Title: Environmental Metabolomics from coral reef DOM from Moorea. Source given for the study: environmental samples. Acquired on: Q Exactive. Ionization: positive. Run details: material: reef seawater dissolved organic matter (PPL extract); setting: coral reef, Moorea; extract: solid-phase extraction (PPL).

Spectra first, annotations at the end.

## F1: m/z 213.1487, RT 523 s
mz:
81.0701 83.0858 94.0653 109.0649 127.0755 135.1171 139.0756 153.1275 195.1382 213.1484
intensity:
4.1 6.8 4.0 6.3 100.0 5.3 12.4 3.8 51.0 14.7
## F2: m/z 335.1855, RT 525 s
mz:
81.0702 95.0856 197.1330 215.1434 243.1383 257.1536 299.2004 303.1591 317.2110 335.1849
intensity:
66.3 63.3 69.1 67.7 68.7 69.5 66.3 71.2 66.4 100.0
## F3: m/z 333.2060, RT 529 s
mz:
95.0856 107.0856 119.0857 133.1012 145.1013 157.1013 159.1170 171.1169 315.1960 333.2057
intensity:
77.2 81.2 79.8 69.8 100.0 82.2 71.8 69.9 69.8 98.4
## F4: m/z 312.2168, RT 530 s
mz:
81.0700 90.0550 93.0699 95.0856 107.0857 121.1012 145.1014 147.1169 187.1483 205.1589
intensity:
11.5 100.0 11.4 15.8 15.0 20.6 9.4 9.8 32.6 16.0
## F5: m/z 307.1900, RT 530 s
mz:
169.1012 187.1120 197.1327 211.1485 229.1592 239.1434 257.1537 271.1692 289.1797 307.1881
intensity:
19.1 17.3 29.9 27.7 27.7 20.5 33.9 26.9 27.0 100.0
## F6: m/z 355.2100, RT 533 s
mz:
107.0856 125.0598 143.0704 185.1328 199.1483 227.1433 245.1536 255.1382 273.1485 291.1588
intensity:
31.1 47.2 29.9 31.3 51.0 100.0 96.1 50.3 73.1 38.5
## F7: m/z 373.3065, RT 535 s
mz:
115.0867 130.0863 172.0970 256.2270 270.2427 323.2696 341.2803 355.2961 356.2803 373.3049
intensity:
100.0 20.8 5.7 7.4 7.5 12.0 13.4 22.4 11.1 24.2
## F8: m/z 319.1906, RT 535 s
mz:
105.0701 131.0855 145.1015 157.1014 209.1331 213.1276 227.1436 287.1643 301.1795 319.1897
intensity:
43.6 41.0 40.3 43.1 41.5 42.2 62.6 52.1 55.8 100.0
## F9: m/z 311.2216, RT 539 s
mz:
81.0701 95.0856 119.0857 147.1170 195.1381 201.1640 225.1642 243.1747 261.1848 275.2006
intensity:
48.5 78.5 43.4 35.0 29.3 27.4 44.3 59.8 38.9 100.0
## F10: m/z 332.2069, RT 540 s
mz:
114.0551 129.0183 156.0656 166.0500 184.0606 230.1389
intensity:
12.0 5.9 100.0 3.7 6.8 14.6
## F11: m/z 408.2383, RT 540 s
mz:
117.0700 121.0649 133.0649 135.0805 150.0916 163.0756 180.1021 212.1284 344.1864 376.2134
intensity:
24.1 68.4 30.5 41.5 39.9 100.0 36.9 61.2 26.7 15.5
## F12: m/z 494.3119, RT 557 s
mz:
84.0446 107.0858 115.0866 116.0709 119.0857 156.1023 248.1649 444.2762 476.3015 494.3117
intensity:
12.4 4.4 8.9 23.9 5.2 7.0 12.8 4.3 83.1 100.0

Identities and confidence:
F1 (213.1487): The ion is C12H21O3+.
Peaks: m/z 81.0701 C6H9+ | m/z 83.0858 C6H11+ | m/z 109.0649 C7H9O+ | m/z 127.0755 C7H11O2+ (C5H10O lost) | m/z 135.1171 C10H15+ (C2H6O3 lost) | m/z 139.0756 C8H11O2+ (C4H10O lost) | m/z 195.1382 C12H19O2+ (H2O lost) | m/z 213.1484 C12H21O3+ precursor
F2 (335.1855): The ion is C19H27O5+.
Peaks: m/z 81.0702 C6H9+ | m/z 95.0856 C7H11+ | m/z 197.1330 C15H17+ | m/z 215.1434 C15H19O+ | m/z 243.1383 C16H19O2+ (C3H8O3 lost) | m/z 257.1536 C17H21O2+ (C2H6O3 lost) | m/z 303.1591 C18H23O4+ (CH4O lost) | m/z 335.1849 C19H27O5+ precursor
F3 (333.2060): C20H29O4+; most likely C20H28O4 as [M+H]+. No structure assigned.
Peaks: m/z 95.0856 C7H11+ | m/z 107.0856 C8H11+ | m/z 119.0857 C9H11+ | m/z 133.1012 C10H13+ | m/z 145.1013 C11H13+ | m/z 157.1013 C12H13+ | m/z 159.1170 C12H15+ | m/z 171.1169 C13H15+ | m/z 315.1960 C20H27O3+ (H2O lost) | m/z 333.2057 C20H29O4+ precursor
F4 (312.2168): The ion is C17H30NO4+.
Peaks: m/z 81.0700 C6H9+ | m/z 90.0550 C3H8NO2+ | m/z 93.0699 C7H9+ | m/z 95.0856 C7H11+ | m/z 107.0857 C8H11+ | m/z 121.1012 C9H13+ | m/z 145.1014 C11H13+ | m/z 147.1169 C11H15+ | m/z 187.1483 C14H19+ | m/z 205.1589 C14H21O+
F5 (307.1900): Unassigned.
F6 (355.2100): C19H31O6+; most likely C19H30O6 as [M+H]+. No structure assigned. Estimated probability 0.95.
Peaks: m/z 107.0856 C8H11+ | m/z 125.0598 C7H9O2+ | m/z 143.0704 C7H11O3+ | m/z 185.1328 C14H17+ | m/z 227.1433 C16H19O+ | m/z 245.1536 C16H21O2+ | m/z 255.1382 C17H19O2+ | m/z 273.1485 C17H21O3+ (C2H10O3 lost) | m/z 291.1588 C17H23O4+ (C2H8O2 lost)
F7 (373.3065): C20H41N2O4+; most likely C20H40N2O4 as [M+H]+. No structure assigned. Class: Carboxylic acids and derivatives. Estimated probability 0.99.
Chance of each structure for C20H40N2O4 [M+H]+: CCCCCCCCCCCCC(O)CC(=O)NC(CCCN)C(=O)O (in silico) 0.06 | none of these 0.94
Peaks: m/z 115.0867 C5H11N2O+ | m/z 130.0863 C6H12NO2+ | m/z 172.0970 C8H14NO3+ | m/z 256.2270 C15H30NO2+ | m/z 270.2427 C16H32NO2+ | m/z 323.2696 C19H35N2O2+ (CH6O2 lost) | m/z 341.2803 C19H37N2O3+ (CH4O lost) | m/z 355.2961 C20H39N2O3+ (H2O lost) | m/z 356.2803 C20H38NO4+ (NH3 lost) | m/z 373.3049 C20H41N2O4+ precursor
F8 (319.1906): The ion is C19H27O4+. Estimated probability 0.98.
Peaks: m/z 105.0701 C8H9+ | m/z 131.0855 C10H11+ | m/z 145.1015 C11H13+ | m/z 157.1014 C12H13+ | m/z 209.1331 C16H17+ | m/z 213.1276 C15H17O+ | m/z 227.1436 C16H19O+ (C3H8O3 lost) | m/z 287.1643 C18H23O3+ (CH4O lost) | m/z 301.1795 C19H25O3+ (H2O lost) | m/z 319.1897 C19H27O4+ precursor
F9 (311.2216): The ion is C18H31O4+.
Peaks: m/z 81.0701 C6H9+ | m/z 95.0856 C7H11+ | m/z 119.0857 C9H11+ | m/z 147.1170 C11H15+ | m/z 195.1381 C12H19O2+ | m/z 201.1640 C15H21+ | m/z 225.1642 C17H21+ (CH10O4 lost) | m/z 243.1747 C17H23O+ (CH8O3 lost) | m/z 261.1848 C17H25O2+ (CH6O2 lost) | m/z 275.2006 C18H27O2+ (2 H2O lost)
F10 (332.2069): C16H30NO6+; most likely C16H29NO6 as [M+H]+. No structure assigned. Estimated probability 0.98.
Peaks: m/z 114.0551 C5H8NO2+ | m/z 129.0183 C5H5O4+ | m/z 156.0656 C7H10NO3+ | m/z 230.1389 C11H20NO4+
F11 (408.2383): The ion is C22H34NO6+. Estimated probability 0.99.
Peaks: m/z 117.0700 C9H9+ | m/z 121.0649 C8H9O+ | m/z 133.0649 C9H9O+ | m/z 135.0805 C9H11O+ | m/z 150.0916 C9H12NO+ | m/z 163.0756 C10H11O2+ | m/z 180.1021 C10H14NO2+ | m/z 212.1284 C11H18NO3+ | m/z 344.1864 C20H26NO4+ (C2H8O2 lost) | m/z 376.2134 C21H30NO5+ (CH4O lost)
F12 (494.3119): The ion is C27H44NO7+.
Peaks: m/z 84.0446 C4H6NO+ | m/z 107.0858 C8H11+ | m/z 116.0709 C5H10NO2+ | m/z 119.0857 C9H11+ | m/z 156.1023 C8H14NO2+ | m/z 248.1649 C15H22NO2+ | m/z 444.2762 C26H38NO5+ (CH6O2 lost) | m/z 476.3015 C27H42NO6+ (H2O lost) | m/z 494.3117 C27H44NO7+ precursor
